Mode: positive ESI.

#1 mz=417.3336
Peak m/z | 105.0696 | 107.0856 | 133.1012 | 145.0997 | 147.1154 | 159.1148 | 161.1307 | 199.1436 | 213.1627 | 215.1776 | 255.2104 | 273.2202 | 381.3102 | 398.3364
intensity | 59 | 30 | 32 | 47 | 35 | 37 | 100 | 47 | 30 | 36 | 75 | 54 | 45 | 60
Composition C27H45O3+; not identified further. Estimated probability 1.00. Elutes at 5.5 min.
Structure candidates for C27H44O3 [M+H]+, most likely first: C=C(CO)CCC1OC2CC3C4CCC5CC(O)CCC5(C)C4CCC3(C)C2C1C, p=34%; Tigogenin, CC1CCC2(OC1)OC1CC3C4CCC5CC(O)CCC5(C)C4CCC3(C)C1C2C, p=4%; other, p=62%
Fragment ions: 105.0696: C8H9+; 107.0856: C8H11+; 133.1012: C10H13+; 145.0997: C11H13+; 147.1154: C11H15+; 161.1307: C12H17+; 213.1627: C16H21+; 215.1776: C16H23+; 255.2104: C19H27+; 273.2202: C19H29O+

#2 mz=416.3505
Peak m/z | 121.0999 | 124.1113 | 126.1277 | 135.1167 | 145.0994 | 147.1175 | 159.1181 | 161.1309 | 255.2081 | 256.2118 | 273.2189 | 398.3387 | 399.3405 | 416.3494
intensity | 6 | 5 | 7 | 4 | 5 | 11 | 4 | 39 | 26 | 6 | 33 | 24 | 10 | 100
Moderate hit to Tomatidine, CC1CCC2(NC1)OC1CC3C4CCC5CC(O)CCC5(C)C4CCC3(C)C1C2C; C27H45NO2 as [M+H]+. The formula is firmer than the structure. (Steroids and steroid derivatives). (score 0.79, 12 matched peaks). Elutes at 5.4 min.
Fragment ions: 124.1113: C8H14N+; 126.1277: C8H16N+; 135.1167: C10H15+; 145.0994: C11H13+; 147.1175: C11H15+; 161.1309: C12H17+; 255.2081: C19H27+; 273.2189: C19H29O+; 398.3387: C27H44NO+

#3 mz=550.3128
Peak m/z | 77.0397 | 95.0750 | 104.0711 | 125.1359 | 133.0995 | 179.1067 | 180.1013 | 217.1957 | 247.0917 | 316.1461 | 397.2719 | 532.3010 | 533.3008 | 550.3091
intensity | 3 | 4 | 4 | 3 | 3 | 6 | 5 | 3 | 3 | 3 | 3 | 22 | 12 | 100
Ion C31H45NNaO6+, likely [M+Na]+ of C31H45NO6; structure open. Class: Steroids and steroid derivatives. This ion alone may not settle the call. Estimated probability 0.91. Elutes at 6.1 min.
Fragment ions: 104.0711: C4H10NO2+; 179.1067: C11H15O2+; 180.1013: C10H14NO2+; 217.1957: C16H25+; 247.0917: C12H16NaO4+; 532.3010: C31H43NNaO5+; 550.3091: precursor

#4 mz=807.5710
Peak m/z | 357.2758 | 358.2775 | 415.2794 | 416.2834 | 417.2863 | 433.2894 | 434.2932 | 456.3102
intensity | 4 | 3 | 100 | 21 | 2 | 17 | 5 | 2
Composition C48H80NaO8+; not identified further. Class: Steroids and steroid derivatives. Estimated probability 0.97. Elutes at 6.2 min.

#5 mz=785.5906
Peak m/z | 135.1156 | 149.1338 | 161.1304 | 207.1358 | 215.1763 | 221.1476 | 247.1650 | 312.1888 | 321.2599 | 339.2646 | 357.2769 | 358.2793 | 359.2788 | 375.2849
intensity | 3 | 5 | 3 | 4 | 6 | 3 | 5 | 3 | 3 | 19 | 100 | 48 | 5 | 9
Composition C48H81O8+; not identified further. Class: Steroids and steroid derivatives. Estimated probability 0.99. Elutes at 5.9 min.
Structure candidates for C24H40O4 [2M+H]+, most likely first: Deoxycholic acid, CC(CCC(=O)O)C1CCC2C3CCC4CC(O)CCC4(C)C3CC(O)C12C, p=30%; other, p=70%
Fragment ions: 207.1358: C13H19O2+; 339.2646: C24H35O+; 357.2769: C24H37O2+; 375.2849: C24H39O3+

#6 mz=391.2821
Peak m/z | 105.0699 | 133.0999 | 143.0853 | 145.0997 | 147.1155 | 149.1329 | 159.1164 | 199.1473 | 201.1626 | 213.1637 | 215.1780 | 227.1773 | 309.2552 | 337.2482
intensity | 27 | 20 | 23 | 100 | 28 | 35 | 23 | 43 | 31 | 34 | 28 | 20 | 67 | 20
[M+H]+ of C24H38O4. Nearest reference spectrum 12-Ketolithocholic acid, CC(CCC(=O)O)C1CCC2C3CCC4CC(O)CCC4(C)C3CC(=O)C12C; the fit is partial, so an isomer is as likely. Belongs to Lipids and lipid-like molecules / Steroids and steroid derivatives. Elutes at 5.9 min.
Fragment ions: 105.0699: C8H9+; 133.0999: C10H13+; 145.0997: C11H13+; 147.1155: C11H15+; 149.1329: C11H17+; 159.1164: C12H15+; 199.1473: C15H19+; 201.1626: C15H21+; 213.1637: C16H21+; 215.1780: C16H23+; 227.1773: C17H23+; 309.2552: C23H33+

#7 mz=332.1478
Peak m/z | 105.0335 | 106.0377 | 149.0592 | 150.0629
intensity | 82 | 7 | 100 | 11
Best structure, with high confidence: Diethylene glycol dibenzoate, O=C(OCCOCCOC(=O)c1ccccc1)c1ccccc1 (C18H18O5, [M+NH4]+). Class: Benzene and substituted derivatives. Estimated probability 0.96. Elutes at 6.4 min.
Structure candidates for C18H18O5 [M+NH4]+, most likely first: Diethylene glycol dibenzoate, O=C(OCCOCCOC(=O)c1ccccc1)c1ccccc1, p=96%; other, p=4%
Fragment ions: 105.0335: C7H5O+ benzoyl; 149.0592: C9H9O2+

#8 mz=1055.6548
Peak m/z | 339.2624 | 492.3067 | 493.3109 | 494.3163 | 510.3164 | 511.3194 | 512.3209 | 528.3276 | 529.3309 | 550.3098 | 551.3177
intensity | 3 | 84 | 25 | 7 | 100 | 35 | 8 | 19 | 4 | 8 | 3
Composition C62H91N2O12+; not identified further. Estimated probability 0.92. Elutes at 6.1 min.
Structure candidates for C31H45NO6 [2M+H]+, most likely first: CC(CCC(=O)Nc1ccc(O)c(C(=O)O)c1)C1CCC2C3CCC4CC(O)CCC4(C)C3CC(O)C12C (in silico), p=18%; CC(CCC(=O)Nc1ccc(O)c(C(=O)O)c1)C1CCC2C3C(O)CC4CC(O)CCC4(C)C3CCC12C, p=6%; other, p=76%
Fragment ions: 492.3067: C31H42NO4+

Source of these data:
Acquired on: maXis
Study design: Fecal sample LC-MS/MS data from patients with varying inflammatory bowel disease severity.
Run type: blank
Data set: IBD Severity
MassIVE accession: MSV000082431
